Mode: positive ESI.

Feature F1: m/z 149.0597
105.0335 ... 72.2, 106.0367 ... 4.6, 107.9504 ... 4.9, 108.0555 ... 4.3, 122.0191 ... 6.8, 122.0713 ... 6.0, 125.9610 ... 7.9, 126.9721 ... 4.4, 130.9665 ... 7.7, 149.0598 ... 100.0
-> C9H9O2+; most likely C9H8O2 as [M+H]+. No structure assigned. tR 0.0 min.
Possible structures for C9H8O2 [M+H]+ (probability): Cinnamic acid, O=C(O)C=Cc1ccccc1 0.34; Vinyl benzoate, C=COC(=O)c1ccccc1 0.13; other 0.53
Peaks: 105.0335 C7H5O+ loss of C2H4O; 149.0598 C9H9O2+ precursor

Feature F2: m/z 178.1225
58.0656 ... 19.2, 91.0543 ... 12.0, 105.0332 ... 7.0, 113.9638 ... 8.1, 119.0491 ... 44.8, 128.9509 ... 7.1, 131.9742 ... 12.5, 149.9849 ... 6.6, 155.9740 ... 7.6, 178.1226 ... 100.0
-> Composition C11H16NO+; not identified further. tR 0.2 min.
Possible structures for C11H16NO [M]+ (probability): (2-formylphenyl)methyl-trimethylazanium, C[N+](C)(C)Cc1ccccc1C=O 0.30; (3-formylphenyl)methyl-trimethylazanium, C[N+](C)(C)Cc1cccc(C=O)c1 0.27; trimethyl(phenacyl)azanium, C[N+](C)(C)CC(=O)c1ccccc1 0.10; (4-formylphenyl)methyl-trimethylazanium, C[N+](C)(C)Cc1ccc(C=O)cc1 0.08; other 0.25
Peaks: 58.0656 C3H8N+; 91.0543 C7H7+ loss of C4H9NO; 105.0332 C7H5O+ loss of C4H11N; 119.0491 C8H7O+ loss of C3H9N; 178.1226 C11H16NO+ precursor

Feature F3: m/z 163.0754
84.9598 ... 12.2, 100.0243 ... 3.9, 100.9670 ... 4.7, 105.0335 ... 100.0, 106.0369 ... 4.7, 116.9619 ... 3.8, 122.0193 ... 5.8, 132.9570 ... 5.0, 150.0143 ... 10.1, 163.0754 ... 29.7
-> Composition C10H11O2+; not identified further. May be an in-source fragment. tR 0.3 min.
Peaks: 105.0335 C7H5O+ loss of C3H6O; 163.0754 C10H11O2+ precursor

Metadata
Acquired on: Q Exactive
Study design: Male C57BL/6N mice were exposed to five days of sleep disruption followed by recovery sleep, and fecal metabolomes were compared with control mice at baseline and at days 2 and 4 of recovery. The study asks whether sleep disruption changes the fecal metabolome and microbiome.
Sample: method: C18 UHPLC, Q Exactive, positive mode; run type: blank
Dataset: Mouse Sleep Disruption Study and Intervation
Tags: Sleep Disruption
